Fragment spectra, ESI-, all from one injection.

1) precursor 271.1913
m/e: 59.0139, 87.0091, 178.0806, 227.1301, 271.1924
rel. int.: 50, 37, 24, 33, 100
ion: C2H3O2-, C3H3O3- (loss of C12H24O), -, -, C15H27O4- precursor
Call: Composition C15H27O4-; not identified further. Observed at 11.4 min. CE 30.

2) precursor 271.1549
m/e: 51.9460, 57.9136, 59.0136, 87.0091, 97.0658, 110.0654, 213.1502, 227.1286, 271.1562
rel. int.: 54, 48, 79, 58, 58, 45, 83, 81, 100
ion: -, -, C2H3O2-, C3H3O3- (loss of C11H20O2), C6H9O- (loss of C8H14O4), -, C12H21O3- (loss of C2H2O2), C12H19O4- (loss of C2H4O), C14H23O5- precursor
Call: Composition C14H23O5-; not identified further. Observed at 11.4 min. CE 30.

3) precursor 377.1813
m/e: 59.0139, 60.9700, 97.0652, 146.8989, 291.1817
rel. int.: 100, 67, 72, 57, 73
ion: C2H3O2-, -, C6H9O-, -, C14H27O6- (loss of C3H2O3)
Call: Composition C17H29O9-; not identified further. Observed at 11.3 min. CE 30.

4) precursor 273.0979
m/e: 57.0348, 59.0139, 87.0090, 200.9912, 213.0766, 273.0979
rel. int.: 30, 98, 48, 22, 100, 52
ion: C3H5O-, C2H3O2-, C3H3O3- (loss of C9H14O4), -, C10H13O5- (loss of C2H4O2), C12H17O7- precursor
Call: Composition C12H17O7-; not identified further. Observed at 11.4 min. CE 30.

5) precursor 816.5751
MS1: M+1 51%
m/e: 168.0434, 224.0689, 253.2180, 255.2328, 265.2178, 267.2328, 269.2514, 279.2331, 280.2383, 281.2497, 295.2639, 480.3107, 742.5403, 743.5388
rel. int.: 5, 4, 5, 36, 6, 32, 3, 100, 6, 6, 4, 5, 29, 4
ion: C4H11NO4P-, -, C16H29O2-, C16H31O2-, C17H29O2-, C17H31O2-, -, C18H31O2-, -, -, -, C23H47NO7P-, C41H77NO8P- (loss of C3H6O2), -
Call: Lipid: PC 34:2 (C42H80NO8P, [M+CH3COO]-). Only the total of carbons and double bonds is known. Observed at 11.4 min. CE 30.

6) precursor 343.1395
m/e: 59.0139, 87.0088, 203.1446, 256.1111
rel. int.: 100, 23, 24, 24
ion: C2H3O2-, C3H3O3-, C14H19O- (loss of C2H4O7), -
Call: Composition C16H23O8-; not identified further. Observed at 11.3 min. CE 30.

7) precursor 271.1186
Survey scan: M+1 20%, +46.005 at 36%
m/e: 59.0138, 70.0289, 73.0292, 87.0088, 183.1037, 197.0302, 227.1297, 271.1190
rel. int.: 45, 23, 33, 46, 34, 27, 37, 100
ion: C2H3O2-, -, C3H5O2- (loss of C10H14O4), C3H3O3- (loss of C10H16O3), -, -, C12H19O4- (loss of CO2), C13H19O6- precursor
Call: Composition C13H19O6-; not identified further. Observed at 11.4 min. CE 30.

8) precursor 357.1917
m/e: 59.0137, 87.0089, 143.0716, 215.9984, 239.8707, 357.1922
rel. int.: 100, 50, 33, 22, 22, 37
ion: C2H3O2-, C3H3O3-, C7H11O3-, -, -, C18H29O7- precursor
Call: Composition C18H29O7-; not identified further. Observed at 11.4 min. CE 30.

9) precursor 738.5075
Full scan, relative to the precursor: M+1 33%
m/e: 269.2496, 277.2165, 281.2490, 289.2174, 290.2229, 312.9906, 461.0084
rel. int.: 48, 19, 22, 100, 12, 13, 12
ion: C17H33O2-, C18H29O2-, C18H33O2-, C19H29O2-, -, -, -
Call: C41H73NO8P-; most likely C41H74NO8P as [M-H]-. No structure assigned. Class: Glycerophospholipids. Observed at 11.4 min. CE 30.

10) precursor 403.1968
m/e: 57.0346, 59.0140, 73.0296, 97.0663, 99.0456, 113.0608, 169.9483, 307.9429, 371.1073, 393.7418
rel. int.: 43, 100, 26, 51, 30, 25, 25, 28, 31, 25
ion: C3H5O-, C2H3O2-, C3H5O2-, C6H9O-, C5H7O2-, C6H9O2-, -, -, -, -
Call: Composition C19H31O9-; not identified further. Observed at 11.4 min. CE 30.

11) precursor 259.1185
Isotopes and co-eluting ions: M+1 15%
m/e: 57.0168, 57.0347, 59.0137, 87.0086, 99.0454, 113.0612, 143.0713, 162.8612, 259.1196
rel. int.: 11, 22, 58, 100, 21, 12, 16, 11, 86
ion: -, C3H5O-, C2H3O2-, C3H3O3- (loss of C9H16O3), C5H7O2- (loss of C7H12O4), C6H9O2- (loss of C6H10O4), C7H11O3- (loss of C5H8O3), -, C12H19O6- precursor
Call: Composition C12H19O6-; not identified further. Observed at 11.3 min. CE 30.

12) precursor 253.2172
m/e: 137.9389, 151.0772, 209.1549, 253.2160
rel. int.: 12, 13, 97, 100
ion: -, -, C13H21O2- (loss of C3H8), C16H29O2- precursor
Call: Composition C16H29O2-; not identified further. Possibly formed in the source. Observed at 11.3 min. CE 30.

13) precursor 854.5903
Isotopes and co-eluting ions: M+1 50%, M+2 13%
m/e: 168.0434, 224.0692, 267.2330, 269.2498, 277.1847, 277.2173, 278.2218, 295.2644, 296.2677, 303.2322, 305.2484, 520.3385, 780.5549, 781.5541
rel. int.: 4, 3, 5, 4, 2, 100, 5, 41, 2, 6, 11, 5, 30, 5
ion: -, -, C17H31O2-, -, -, C18H29O2-, -, C19H35O2-, -, C20H31O2-, C20H33O2-, -, C44H79NO8P- (loss of C3H6O2), -
Call: Lipid: PC 18:3_19:1 (C45H82NO8P, [M+CH3COO]-). Chain lengths come from the fragments; sn-positions and double-bond positions are open. Observed at 11.4 min. CE 30.

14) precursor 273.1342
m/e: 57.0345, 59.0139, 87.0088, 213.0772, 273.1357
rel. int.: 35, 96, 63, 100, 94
ion: C3H5O-, C2H3O2-, C3H3O3- (loss of C10H18O3), C10H13O5- (loss of C3H8O), C13H21O6- precursor
Call: Composition C13H21O6-; not identified further. Observed at 11.4 min. CE 30.

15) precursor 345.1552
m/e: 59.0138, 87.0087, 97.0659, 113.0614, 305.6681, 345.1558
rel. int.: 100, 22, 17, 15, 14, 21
ion: C2H3O2-, C3H3O3-, C6H9O-, C6H9O2-, -, C16H25O8- precursor
Call: Composition C16H25O8-; not identified further. Observed at 11.4 min. CE 30.

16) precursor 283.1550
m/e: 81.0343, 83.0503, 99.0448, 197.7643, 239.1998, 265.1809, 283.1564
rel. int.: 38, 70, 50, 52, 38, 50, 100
ion: C5H5O-, C5H7O-, C5H7O2- (loss of C10H16O3), -, -, -, C15H23O5- precursor
Call: Composition C15H23O5-; not identified further. Observed at 11.4 min. CE 30.

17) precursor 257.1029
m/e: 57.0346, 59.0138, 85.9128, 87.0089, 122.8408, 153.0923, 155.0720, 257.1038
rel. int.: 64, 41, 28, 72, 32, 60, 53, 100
ion: C3H5O-, C2H3O2- (loss of C10H14O4), -, C3H3O3- (loss of C9H14O3), -, C9H13O2- (loss of C3H4O4), C8H11O3- (loss of C4H6O3), C12H17O6- precursor
Call: Composition C12H17O6-; not identified further. Observed at 11.4 min. CE 30.

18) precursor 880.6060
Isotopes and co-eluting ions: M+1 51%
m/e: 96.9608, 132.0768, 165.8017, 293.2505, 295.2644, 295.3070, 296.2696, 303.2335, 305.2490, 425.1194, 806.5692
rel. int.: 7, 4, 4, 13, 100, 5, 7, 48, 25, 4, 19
ion: -, -, -, -, C19H35O2-, -, -, C20H31O2-, C20H33O2-, -, C46H81NO8P- (loss of C3H6O2)
Call: Head-group and chain ions give phosphatidylcholine: PC 19:1_20:4, C47H84NO8P, [M+CH3COO]-. Double-bond positions are not determined. Observed at 11.4 min. CE 30.

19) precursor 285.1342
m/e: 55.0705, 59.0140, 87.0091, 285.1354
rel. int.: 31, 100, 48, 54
ion: -, C2H3O2-, C3H3O3- (loss of C11H18O3), C14H21O6- precursor
Call: Composition C14H21O6-; not identified further. Observed at 11.4 min. CE 30.

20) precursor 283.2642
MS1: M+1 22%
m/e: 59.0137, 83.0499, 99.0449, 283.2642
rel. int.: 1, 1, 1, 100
ion: C2H3O2-, C5H7O-, C5H7O2- (loss of C13H28), C18H35O2- precursor
Call: Composition C18H35O2-; not identified further. Possibly formed in the source. Observed at 11.4 min. CE 30.

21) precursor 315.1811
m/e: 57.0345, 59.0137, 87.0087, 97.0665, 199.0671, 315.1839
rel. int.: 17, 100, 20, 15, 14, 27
ion: C3H5O-, C2H3O2-, C3H3O3-, C6H9O-, -, C16H27O6- precursor
Call: Composition C16H27O6-; not identified further. Observed at 11.4 min. CE 30.

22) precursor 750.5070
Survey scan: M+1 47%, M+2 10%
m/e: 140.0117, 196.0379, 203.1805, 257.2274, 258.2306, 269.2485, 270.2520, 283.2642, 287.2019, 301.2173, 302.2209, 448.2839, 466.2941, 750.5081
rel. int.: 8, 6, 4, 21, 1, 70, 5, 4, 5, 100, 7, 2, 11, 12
ion: C2H7NO4P-, C5H11NO5P-, -, C19H29-, -, C17H33O2-, -, -, C19H27O2-, C20H29O2-, -, -, C22H45NO7P-, C42H73NO8P- precursor
Call: Fragments are those of a phosphatidylethanolamine. Mass fits PE 17:0_20:5, C42H74NO8P, as [M-H]-. Observed at 11.4 min. CE 30.

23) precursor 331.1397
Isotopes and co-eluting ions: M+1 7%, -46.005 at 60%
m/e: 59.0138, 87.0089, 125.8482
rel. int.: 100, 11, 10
ion: C2H3O2-, C3H3O3-, -
Call: Composition C15H23O8-; not identified further. Observed at 11.4 min. CE 30.

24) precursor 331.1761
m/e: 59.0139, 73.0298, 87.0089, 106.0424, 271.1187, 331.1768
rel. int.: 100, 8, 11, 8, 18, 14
ion: C2H3O2-, C3H5O2-, C3H3O3-, -, C13H19O6- (loss of C3H8O), C16H27O7- precursor
Call: Composition C16H27O7-; not identified further. Observed at 11.4 min. CE 30.

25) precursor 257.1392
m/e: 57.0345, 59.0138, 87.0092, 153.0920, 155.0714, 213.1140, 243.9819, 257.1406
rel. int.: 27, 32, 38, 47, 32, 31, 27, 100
ion: C3H5O-, C2H3O2- (loss of C11H18O3), C3H3O3- (loss of C10H18O2), C9H13O2- (loss of C4H8O3), C8H11O3- (loss of C5H10O2), C11H17O4- (loss of C2H4O), -, C13H21O5- precursor
Call: Composition C13H21O5-; not identified further. Observed at 11.4 min. CE 30.

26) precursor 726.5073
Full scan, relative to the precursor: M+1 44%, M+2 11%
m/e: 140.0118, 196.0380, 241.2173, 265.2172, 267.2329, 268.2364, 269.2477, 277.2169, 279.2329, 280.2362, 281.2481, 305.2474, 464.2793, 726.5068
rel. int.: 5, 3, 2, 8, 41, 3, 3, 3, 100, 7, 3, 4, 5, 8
ion: C2H7NO4P-, -, -, C17H29O2-, C17H31O2-, -, -, -, C18H31O2-, -, -, -, C22H43NO7P-, C40H73NO8P- precursor
Call: Level 3: PE 17:1_18:2 | C40H74NO8P | [M-H]-. Observed at 11.4 min. CE 30.

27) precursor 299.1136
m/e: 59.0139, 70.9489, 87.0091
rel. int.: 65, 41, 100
ion: C2H3O2-, -, C3H3O3-
Call: Composition C14H19O7-; not identified further. Observed at 11.4 min. CE 30.

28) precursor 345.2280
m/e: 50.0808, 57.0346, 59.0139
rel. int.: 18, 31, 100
ion: -, C3H5O-, C2H3O2-
Call: Composition C18H33O6-; not identified further. Observed at 11.4 min. CE 30.

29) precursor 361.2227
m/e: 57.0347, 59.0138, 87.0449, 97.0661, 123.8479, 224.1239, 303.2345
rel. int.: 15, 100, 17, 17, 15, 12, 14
ion: C3H5O-, C2H3O2-, C4H7O2-, C6H9O-, -, -, -
Call: Composition C18H33O7-; not identified further. Observed at 11.3 min. CE 30.

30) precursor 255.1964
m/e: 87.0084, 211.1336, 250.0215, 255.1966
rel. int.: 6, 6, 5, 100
ion: C3H3O3- (loss of C12H24), C12H19O3- (loss of C3H8), -, C15H27O3- precursor
Call: Composition C15H27O3-; not identified further. Observed at 11.4 min. CE 30.

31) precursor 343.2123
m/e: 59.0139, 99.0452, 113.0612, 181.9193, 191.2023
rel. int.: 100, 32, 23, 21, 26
ion: C2H3O2-, C5H7O2-, C6H9O2-, -, -
Call: Composition C18H31O6-; not identified further. Observed at 11.4 min. CE 30.

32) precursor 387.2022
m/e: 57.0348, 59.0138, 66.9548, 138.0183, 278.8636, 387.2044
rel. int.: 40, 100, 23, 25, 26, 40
ion: C3H5O-, C2H3O2-, -, -, -, C19H31O8- precursor
Call: Composition C19H31O8-; not identified further. Observed at 11.4 min. CE 30.

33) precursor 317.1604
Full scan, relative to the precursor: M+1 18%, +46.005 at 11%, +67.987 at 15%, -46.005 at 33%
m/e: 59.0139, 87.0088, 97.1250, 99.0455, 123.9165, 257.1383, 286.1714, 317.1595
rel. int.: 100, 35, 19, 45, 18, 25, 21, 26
ion: C2H3O2-, C3H3O3-, -, C5H7O2-, -, -, -, C15H25O7- precursor
Call: Composition C15H25O7-; not identified further. Observed at 11.4 min. CE 30.

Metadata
Instrument: Thermo Orbitrap ID-X Tribrid
Study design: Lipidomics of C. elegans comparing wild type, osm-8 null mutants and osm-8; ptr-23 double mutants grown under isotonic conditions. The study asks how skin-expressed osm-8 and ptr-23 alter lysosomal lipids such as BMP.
Sample metadata: method: negative mode lipidomics, C18; run type: pooled QC; material: Worms; chromatography: Reversed phase; Thermo Accucore Vanquish C18+ UHPLC (100 x 2.1mm, 1.5um)
Dataset: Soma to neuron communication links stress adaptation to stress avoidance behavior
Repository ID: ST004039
